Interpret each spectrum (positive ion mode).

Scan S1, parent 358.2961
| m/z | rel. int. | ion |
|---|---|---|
| 358.297 | 491 | precursor |
| 321.659 | 20 |  |
| 321.294 | 23 |  |
| 299.256 | 22 |  |
| 299.223 | 29 |  |
| 227.235 | 17 |  |
| 160.085 | 18 |  |
| 116.053 | 33 |  |
| 103.076 | 38 |  |
| 100.048 | 25 |  |
| 99.045 | 999 | C5H7O2+ |
| 95.086 | 27 |  |
| 91.934 | 18 |  |
| 88.113 | 64 | C5H14N+ |
| 85.029 | 303 | C4H5O2+ |
| 83.087 | 17 |  |
| 81.070 | 32 |  |
| 71.087 | 19 |  |
| 67.055 | 23 |  |
| 59.061 | 277 |  |
| 59.050 | 36 |  |
| 57.071 | 25 |  |
The ion is C20H40NO4+. Class: Fatty Acyls. (p = 1.00). RT = 2.5 min

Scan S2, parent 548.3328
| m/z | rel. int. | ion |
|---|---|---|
| 548.337 | 86 | precursor |
| 530.378 | 39 |  |
| 407.274 | 10 |  |
| 186.078 | 30 |  |
| 185.077 | 88 |  |
| 184.074 | 999 | C5H15NO4P+ |
| 133.086 | 19 |  |
| 125.000 | 103 | C2H6O4P+ |
| 119.086 | 19 |  |
| 105.111 | 17 |  |
| 104.108 | 61 | C5H14NO+ |
| 102.128 | 30 |  |
| 91.933 | 20 |  |
| 89.060 | 52 |  |
| 88.113 | 18 |  |
| 87.100 | 17 |  |
| 86.097 | 197 | C5H12N+ |
| 71.086 | 29 |  |
| 60.082 | 41 | C3H10N+ |
| 59.061 | 116 |  |
The ion is C27H51NO8P+. (p = 0.94). RT = 3.2 min

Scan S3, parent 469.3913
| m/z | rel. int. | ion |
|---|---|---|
| 433.369 | 767 | C28H49O3+ (2 H2O lost) |
| 416.362 | 220 |  |
| 415.358 | 999 | C28H47O2+ (3 H2O lost) |
| 349.348 | 165 | C24H45O+ |
| 291.233 | 459 |  |
| 135.117 | 224 | C10H15+ |
| 133.102 | 177 | C10H13+ |
| 121.102 | 230 | C9H13+ |
| 109.102 | 315 | C8H13+ |
| 107.086 | 215 | C8H11+ |
| 97.102 | 307 | C7H13+ |
| 95.086 | 419 | C7H11+ |
| 93.071 | 213 | C7H9+ |
| 85.102 | 255 | C6H13+ |
| 85.029 | 888 | C4H5O2+ |
| 83.086 | 397 | C6H11+ |
| 81.071 | 355 | C6H9+ |
| 71.086 | 323 | C5H11+ |
| 69.071 | 375 | C5H9+ |
| 67.055 | 244 | C5H7+ |
| 59.061 | 166 |  |
| 57.071 | 279 | C4H9+ |
Best ion formula, uncertain: C28H53O5+. (p = 0.74). RT = 6.0 min

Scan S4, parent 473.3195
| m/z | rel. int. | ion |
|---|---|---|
| 473.318 | 313 | precursor |
| 418.259 | 100 |  |
| 417.257 | 376 | C25H38O3P+ (C4H8 lost) |
| 414.272 | 38 |  |
| 413.268 | 189 |  |
| 362.197 | 133 |  |
| 361.193 | 999 | C21H30O3P+ |
| 340.671 | 22 |  |
| 306.133 | 97 |  |
| 305.131 | 477 | C17H22O3P+ |
| 271.072 | 18 |  |
| 250.071 | 26 |  |
| 249.068 | 573 | C13H14O3P+ |
| 173.038 | 24 |  |
| 129.055 | 21 |  |
| 111.044 | 21 |  |
| 93.982 | 20 |  |
| 91.930 | 45 |  |
| 88.113 | 186 |  |
| 59.061 | 343 |  |
| 57.071 | 174 | C4H9+ |
C29H46O3P+; most likely C29H45O3P as [M+H]+. No structure assigned. Class: Benzene and substituted derivatives. (p = 0.91). RT = 7.3 min.
Ranked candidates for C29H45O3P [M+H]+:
- CC(C)(C)c1ccc(OP(C)(=O)Oc2ccc(C(C)(C)C)cc2C(C)(C)C)c(C(C)(C)C)c1 (25%)
- bis(2,4-ditert-butylphenyl) methyl phosphite, COP(Oc1ccc(C(C)(C)C)cc1C(C)(C)C)Oc1ccc(C(C)(C)C)cc1C(C)(C)C (14%)
- Cc1cc(C(C)(C)C)c(OP(O)Oc2ccc(C(C)(C)C)cc2C(C)(C)C)c(C(C)(C)C)c1 (11%)
- other (50%)

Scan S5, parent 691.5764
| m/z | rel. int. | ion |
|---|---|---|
| 691.577 | 35 | precursor |
| 435.079 | 22 |  |
| 319.168 | 20 |  |
| 299.103 | 77 |  |
| 187.093 | 21 |  |
| 185.078 | 24 |  |
| 184.074 | 999 | C5H15NO4P+ |
| 125.000 | 107 |  |
| 104.114 | 17 |  |
| 91.933 | 28 |  |
| 91.928 | 19 |  |
| 88.113 | 23 |  |
| 86.097 | 124 | C5H12N+ |
| 79.979 | 17 |  |
| 60.081 | 17 |  |
| 59.061 | 36 |  |
Level 3: SM 33:0;O2 | C38H79N2O6P | [M+H]+. RT = 12.1 min

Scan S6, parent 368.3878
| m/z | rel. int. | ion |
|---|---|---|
| 368.389 | 999 | precursor |
| 161.133 | 17 |  |
| 159.118 | 5 |  |
| 149.133 | 12 | C11H17+ |
| 147.117 | 15 |  |
| 135.117 | 12 | C10H15+ |
| 109.102 | 6 |  |
| 107.086 | 6 |  |
| 95.086 | 14 | C7H11+ |
| 85.102 | 17 | C6H13+ |
| 83.086 | 7 |  |
| 81.071 | 21 | C6H9+ |
| 72.045 | 6 |  |
| 71.086 | 40 | C5H11+ |
| 69.071 | 6 |  |
| 60.045 | 204 | C2H6NO+ |
| 57.071 | 51 | C4H9+ |
C24H50NO+; most likely C24H49NO as [M+H]+. No structure assigned. (p = 0.84). RT = 12.6 min.
Ranked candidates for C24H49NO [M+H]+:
- N-docosylacetamide, CCCCCCCCCCCCCCCCCCCCCCNC(C)=O (29%)
- other (71%)

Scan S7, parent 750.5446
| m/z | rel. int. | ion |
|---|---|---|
| 609.525 | 150 |  |
| 390.278 | 576 | C20H41NO4P+ |
| 387.290 | 234 | C25H39O3+ |
| 364.262 | 102 | C18H39NO4P+ |
| 362.277 | 163 |  |
| 361.275 | 999 | C23H37O3+ |
| 292.301 | 121 | C20H38N+ |
| 203.180 | 92 | C15H23+ |
| 133.101 | 123 | C10H13+ |
| 131.086 | 99 | C10H11+ |
| 121.102 | 129 | C9H13+ |
| 119.086 | 195 | C9H11+ |
| 109.102 | 111 | C8H13+ |
| 107.086 | 159 | C8H11+ |
| 105.071 | 206 | C8H9+ |
| 95.086 | 333 | C7H11+ |
| 93.071 | 274 | C7H9+ |
| 91.055 | 332 | C7H7+ |
| 81.071 | 305 | C6H9+ |
| 79.055 | 287 | C6H7+ |
| 69.071 | 149 | C5H9+ |
| 67.055 | 326 | C5H7+ |
[M+H]+ of PE O-38:6, C43H76NO7P. (p = 0.97). RT = 12.8 min

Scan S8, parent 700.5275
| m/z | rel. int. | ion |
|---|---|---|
| 559.510 | 100 | C37H67O3+ |
| 365.266 | 42 |  |
| 364.262 | 362 | C18H39NO4P+ |
| 338.278 | 126 |  |
| 337.274 | 999 | C21H37O3+ |
| 266.285 | 113 | C18H36N+ |
| 184.074 | 45 | C5H15NO4P+ |
| 123.117 | 45 | C9H15+ |
| 121.102 | 59 | C9H13+ |
| 109.102 | 92 | C8H13+ |
| 107.086 | 66 | C8H11+ |
| 97.102 | 62 | C7H13+ |
| 95.086 | 225 | C7H11+ |
| 93.071 | 99 | C7H9+ |
| 83.086 | 108 | C6H11+ |
| 81.071 | 292 | C6H9+ |
| 79.055 | 95 | C6H7+ |
| 69.071 | 167 | C5H9+ |
| 67.055 | 236 | C5H7+ |
| 59.061 | 339 |  |
| 57.035 | 41 | C3H5O+ |
| 55.055 | 49 | C4H7+ |
[M+H]+ of PE O-34:3, C39H74NO7P. (p = 0.95). RT = 12.9 min

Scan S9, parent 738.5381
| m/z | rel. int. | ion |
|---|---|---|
| 597.523 | 56 |  |
| 378.277 | 285 | C19H41NO4P+ |
| 362.277 | 72 |  |
| 361.274 | 453 | C23H37O3+ |
| 280.300 | 64 | C19H38N+ |
| 236.150 | 142 |  |
| 184.074 | 192 | C5H15NO4P+ |
| 133.102 | 55 | C10H13+ |
| 119.086 | 95 | C9H11+ |
| 109.102 | 62 | C8H13+ |
| 107.086 | 64 | C8H11+ |
| 105.071 | 81 | C8H9+ |
| 95.086 | 114 | C7H11+ |
| 93.071 | 114 | C7H9+ |
| 91.055 | 123 | C7H7+ |
| 86.097 | 54 | C5H12N+ |
| 81.071 | 115 | C6H9+ |
| 79.055 | 148 | C6H7+ |
| 75.101 | 126 |  |
| 74.097 | 999 | C4H12N+ |
| 69.071 | 66 | C5H9+ |
| 67.055 | 97 | C5H7+ |
The ion is C42H77NO7P+. Class: Glycerophospholipids. (p = 0.98). RT = 13.1 min

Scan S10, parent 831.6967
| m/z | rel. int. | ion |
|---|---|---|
| 831.703 | 22 | precursor |
| 773.636 | 17 |  |
| 185.077 | 40 |  |
| 184.074 | 999 | C5H15NO4P+ |
| 146.982 | 17 |  |
| 125.000 | 103 | C2H6O4P+ |
| 104.108 | 16 |  |
| 98.985 | 11 |  |
| 86.097 | 175 | C5H12N+ |
| 71.074 | 14 |  |
| 60.082 | 32 |  |
| 59.061 | 25 |  |
The ion is C47H96N2O7P+. Another ion of the same compound would help confirm this. (p = 0.95). RT = 13.8 min

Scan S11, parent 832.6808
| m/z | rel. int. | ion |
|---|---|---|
| 832.675 | 226 | precursor |
| 775.647 | 30 |  |
| 774.645 | 85 | C44H89NO7P+ (C3H6O lost) |
| 773.524 | 16 |  |
| 650.592 | 53 |  |
| 185.077 | 67 |  |
| 184.074 | 999 | C5H15NO4P+ |
| 146.982 | 72 |  |
| 125.000 | 84 | C2H6O4P+ |
| 104.107 | 23 |  |
| 91.930 | 44 |  |
| 86.097 | 201 | C5H12N+ |
| 60.081 | 27 |  |
| 59.061 | 36 |  |
[M+H]+ of PC 39:0, C47H94NO8P. (p = 0.97). RT = 14.0 min

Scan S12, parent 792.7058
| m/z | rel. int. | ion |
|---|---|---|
| 577.522 | 387 | C37H69O4+ |
| 521.459 | 440 | C33H61O4+ |
| 519.442 | 510 | C33H59O4+ |
| 493.429 | 295 | C31H57O4+ |
| 403.314 | 451 |  |
| 367.336 | 597 | C27H43+ |
| 159.117 | 719 | C12H15+ |
| 135.117 | 317 | C10H15+ |
| 121.102 | 432 | C9H13+ |
| 111.117 | 359 | C8H15+ |
| 109.102 | 565 | C8H13+ |
| 97.102 | 402 | C7H13+ |
| 95.086 | 999 | C7H11+ |
| 93.071 | 307 | C7H9+ |
| 85.102 | 405 | C6H13+ |
| 83.086 | 633 | C6H11+ |
| 81.071 | 736 | C6H9+ |
| 71.086 | 547 | C5H11+ |
| 69.071 | 696 | C5H9+ |
| 67.055 | 469 | C5H7+ |
| 59.061 | 785 |  |
| 57.071 | 504 | C4H9+ |
The ion is C49H94NO6+. Class: Glycerolipids. (p = 0.99). RT = 15.9 min

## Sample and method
Organism: Homo sapiens
MS platform: Q-Exactive
Preparation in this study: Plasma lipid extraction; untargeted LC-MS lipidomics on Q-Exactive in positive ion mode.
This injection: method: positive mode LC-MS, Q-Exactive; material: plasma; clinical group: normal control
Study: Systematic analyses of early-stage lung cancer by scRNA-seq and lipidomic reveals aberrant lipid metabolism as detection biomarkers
